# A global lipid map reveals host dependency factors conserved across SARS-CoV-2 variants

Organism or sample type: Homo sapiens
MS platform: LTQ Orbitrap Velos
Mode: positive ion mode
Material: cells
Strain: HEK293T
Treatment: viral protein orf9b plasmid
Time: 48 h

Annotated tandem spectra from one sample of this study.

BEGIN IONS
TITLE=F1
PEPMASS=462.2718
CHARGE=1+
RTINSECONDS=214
111.0446 4 C6H7O2+
129.0553 5 C6H9O3+
155.0711 9 C8H11O3+
173.0817 14 C8H13O4+
211.1339 6 C12H19O3+
217.1081 15 C10H17O5+
255.1605 7 C14H23O4+
345.1561 8 C16H25O8+
401.2194 5 C20H33O8+ (C2H7NO lost)
445.2454 100 C22H37O9+ (NH3 lost)
END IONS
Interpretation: Likely formula C22H36O9 ([M+NH4]+, ion C22H40NO9+). Confidence 0.82.

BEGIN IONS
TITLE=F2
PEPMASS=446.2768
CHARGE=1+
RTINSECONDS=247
111.0445 56 C6H7O2+
129.0552 94 C6H9O3+
147.0658 33 C6H11O4+
183.1026 31 C10H15O3+
201.1131 71 C10H17O4+
211.1338 94 C12H19O3+
229.1446 100 C12H21O4+
283.1918 29 C16H27O4+
339.1813 28
429.2504 49 C22H37O8+ (NH3 lost)
END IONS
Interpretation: Likely formula C22H36O8 ([M+NH4]+, ion C22H40NO8+). Confidence 0.89.
Candidates for C22H36O8 [M+NH4]+, with the chance of each: O=C1CCCCC(=O)OCCCCOC(=O)CCCCC(=O)OCCCCCCO1 (in silico): 0.09; CC1(C)COC(=O)CCCCC(=O)OCC(C)(C)COC(=O)CCCCC(=O)OC1: 0.04; O=C1CCCCCCC(=O)OCCCCOC(=O)CCCCC(=O)OCCCCO1 (in silico): 0.03; other: 0.84

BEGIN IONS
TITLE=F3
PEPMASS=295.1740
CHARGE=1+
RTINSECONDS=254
133.0655 29 C9H9O+
134.0733 18 C9H10O+•
135.0812 100 C9H11O+
143.0893 6 C8H15S+
151.0762 21 C9H11O2+
165.0379 37 C9H9OS+
167.0530 18 C9H11OS+
179.0536 16 C10H11OS+
277.1630 39 C17H25OS+ (H2O lost)
295.1747 18 C17H27O2S+ precursor
END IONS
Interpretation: Ion formula probably C17H27O2S+. Confidence 0.79.

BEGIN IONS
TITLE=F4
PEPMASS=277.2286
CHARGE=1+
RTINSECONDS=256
112.1126 4 C7H14N+
160.0278 1
164.1078 13 C10H14NO+
166.1235 28 C10H16NO+
195.1506 2 C11H19N2O+ (C6H10 lost)
239.8186 1
249.8815 1
263.0038 1
277.2289 100 C17H29N2O+ precursor
END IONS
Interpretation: Ion formula probably C17H29N2O+. Confidence 0.56.

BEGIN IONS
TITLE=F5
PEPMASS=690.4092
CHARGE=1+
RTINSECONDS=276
111.0444 42 C6H7O2+
129.0550 45 C6H9O3+
155.0709 46 C8H11O3+
173.0815 100 C8H13O4+
211.1335 52 C12H19O3+
217.1079 36 C10H17O5+
255.1599 50 C14H23O4+
401.2180 73 C20H33O8+
445.2443 43 C22H37O9+
673.3808 81 C34H57O13+ (NH3 lost)
END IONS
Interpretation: Likely formula C34H56O13 ([M+NH4]+, ion C34H60NO13+). Likely class: Carboxylic acids and derivatives. Confidence 0.81.

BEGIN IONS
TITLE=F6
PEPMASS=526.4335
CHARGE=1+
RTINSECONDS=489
97.1017 4 C7H13+
111.1174 4
117.0916 6 C6H13O2+
133.0867 100
177.1131 29
271.2650 5 C17H35O2+
327.2032 8 C14H31O8+
469.1204 9
470.1237 7
483.2628 4
END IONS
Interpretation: Likely formula C27H56O8 ([M+NH4]+, ion C27H60NO8+). Confidence 0.95.
Candidates for C27H56O8 [M+NH4]+, with the chance of each: CCCCCCCCCCCCCOCCOCCOCCOCCOCCOCCOCCO: 0.23; CC(C)CCCCCCCCCCOCCOCCOCCOCCOCCOCCOCCO: 0.15; other: 0.62

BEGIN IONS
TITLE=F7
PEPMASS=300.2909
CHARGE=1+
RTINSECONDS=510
145.1431 3
147.9044 3
252.2704 10 C17H34N+ (CH4O2 lost)
264.2708 10 C18H34N+ (2 H2O lost)
268.2650 8 C17H34NO+ (CH4O lost)
269.2685 64
282.2805 100 C18H36NO+ (H2O lost)
283.2850 11
293.8211 4
300.2915 41 C18H38NO2+ precursor
END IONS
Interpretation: Likely formula C18H37NO2 ([M+H]+, ion C18H38NO2+). Confidence 0.99.

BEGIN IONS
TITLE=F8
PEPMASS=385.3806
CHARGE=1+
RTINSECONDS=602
324.3279 100 C21H42NO+ (C2H7NO lost)
385.3803 27 C23H49N2O2+ precursor
END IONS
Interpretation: Ion formula C23H49N2O2+; adduct and structure open. Confidence 0.93.

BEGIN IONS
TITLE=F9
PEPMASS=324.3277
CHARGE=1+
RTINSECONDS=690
135.0810 3
242.2491 11 C15H32NO+ (C6H10 lost)
324.3273 100 C21H42NO+ precursor
END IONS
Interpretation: Ion formula C21H42NO+; adduct and structure open. Confidence 0.99.

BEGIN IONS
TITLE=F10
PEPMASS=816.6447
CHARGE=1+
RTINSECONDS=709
97.1014 6 C7H13+
99.1173 2
111.1172 9 C8H15+
117.0914 14 C6H13O2+
131.0705 6 C6H11O3+
133.0864 100 C6H13O3+
177.1127 26 C8H17O4+
184.0738 6
468.2539 3
704.5058 2
END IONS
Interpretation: Likely formula C42H86O13 ([M+NH4]+, ion C42H90NO13+). Likely class: Organooxygen compounds. Confidence 0.91.
Candidates for C42H86O13 [M+NH4]+, with the chance of each: CCCCCCCCCCCCCCCCCCOCCOCCOCCOCCOCCOCCOCCOCCOCCOCCOCCOCCO: 0.49; other: 0.51

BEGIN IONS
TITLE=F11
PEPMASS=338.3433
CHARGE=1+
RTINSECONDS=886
95.0859 3 C7H11+
97.1017 5 C7H13+
100.0762 2 C5H10NO+
109.1016 3 C8H13+
111.1173 3 C8H15+
114.0919 3 C6H12NO+
128.1079 3 C7H14NO+
303.3059 5 C22H39+ (H2O + NH3 lost)
321.3166 8 C22H41O+ (NH3 lost)
338.3431 100 C22H44NO+ precursor
END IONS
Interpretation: Likely formula C22H43NO ([M+H]+, ion C22H44NO+). Likely class: Fatty Acyls. Confidence 0.97.

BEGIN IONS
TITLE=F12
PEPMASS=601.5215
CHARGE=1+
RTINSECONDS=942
93.0703 15 C7H9+
95.0859 67 C7H11+
97.1016 24 C7H13+
109.1017 36 C8H13+
121.1017 27 C9H13+
123.1174 16 C9H15+
135.1175 24 C10H15+
149.1331 13 C11H17+
265.2542 19 C18H33O+
601.5223 100 C39H69O4+ precursor
END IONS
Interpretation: Likely formula C39H70O5 ([M+H-H2O]+, ion C39H69O4+). Likely class: Glycerolipids. Confidence 0.92.

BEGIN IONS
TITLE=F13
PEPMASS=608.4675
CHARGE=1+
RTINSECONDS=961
104.1074 57 C5H14NO+
184.0742 100 C5H15NO4P+
258.1113 3
425.4013 3
590.4572 12 C32H65NO6P+ (H2O lost)
608.4678 28 C32H67NO7P+ precursor
END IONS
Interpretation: [M+H]+ of LPC 24:0, C32H66NO7P (rule-based lipid annotation).

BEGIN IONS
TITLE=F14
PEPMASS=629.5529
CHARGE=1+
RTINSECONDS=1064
93.0704 13 C7H9+
95.0860 62 C7H11+
97.1016 28 C7H13+
107.0861 13 C8H11+
109.1017 41 C8H13+
121.1018 29 C9H13+
123.1174 19 C9H15+
135.1176 24 C10H15+
265.2540 20 C18H33O+
629.5537 100 C41H73O4+ precursor
END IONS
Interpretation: Ion formula probably C41H73O4+.

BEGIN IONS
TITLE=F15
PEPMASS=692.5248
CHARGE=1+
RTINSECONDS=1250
95.0861 12 C7H11+
97.1020 5 C7H13+
109.1016 8 C8H13+
123.1180 5 C9H15+
184.0741 60 C5H15NO4P+
211.2076 6 C14H27O+
239.2384 9 C16H31O+
254.2505 4
282.2815 4 C18H36NO+
551.5059 100 C35H67O4+
END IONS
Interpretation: Ion formula C37H75NO8P+; adduct and structure open. Likely class: Glycerophospholipids. Confidence 1.00.

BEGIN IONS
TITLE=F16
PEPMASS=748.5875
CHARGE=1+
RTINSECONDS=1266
184.0737 100 C5H15NO4P+
605.6651 4
606.6916 3
607.6414 10
705.5259 18
END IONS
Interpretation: Fragments are those of a phosphatidylcholine. Mass fits PC 33:0, C41H82NO8P, as [M+H]+.

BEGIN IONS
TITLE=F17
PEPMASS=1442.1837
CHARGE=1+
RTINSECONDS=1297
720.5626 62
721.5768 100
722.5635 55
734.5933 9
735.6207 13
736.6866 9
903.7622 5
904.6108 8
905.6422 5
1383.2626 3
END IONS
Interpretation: Not annotated.

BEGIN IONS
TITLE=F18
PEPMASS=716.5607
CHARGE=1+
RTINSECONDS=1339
95.0859 4
97.1016 3
109.1016 3
121.1017 3
135.1174 3
265.2540 3
280.3011 11 C19H38N+
327.2908 3
339.2907 100 C21H39O3+
378.2782 13 C19H41NO4P+
END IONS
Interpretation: Ion formula C40H79NO7P+; adduct and structure open. Likely class: Glycerophospholipids. Confidence 1.00.

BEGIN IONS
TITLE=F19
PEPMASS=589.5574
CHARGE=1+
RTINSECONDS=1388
93.0703 32 C7H9+
95.0860 84 C7H11+
97.0653 46 C6H9O+
97.1016 47 C7H13+
109.1017 48 C8H13+
121.1018 60 C9H13+
135.1175 48 C10H15+
279.2697 80 C19H35O+
307.3011 100 C21H39O+
589.5611 44 C39H73O3+ precursor
END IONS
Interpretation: Ion formula C39H73O3+; adduct and structure open. Confidence 0.99.

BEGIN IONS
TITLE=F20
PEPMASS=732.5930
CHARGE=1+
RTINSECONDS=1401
99.1171 6 C7H15+
113.1328 5 C8H17+
184.0742 39 C5H15NO4P+
265.2541 7 C18H33O+
308.2965 16 C20H38NO+
340.2943 8
367.3220 6 C23H43O3+
368.3259 10
369.3278 7
591.5737 100 C39H75O3+
END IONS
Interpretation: Ion formula C41H83NO7P+; adduct and structure open. Likely class: Glycerophospholipids. Confidence 1.00.
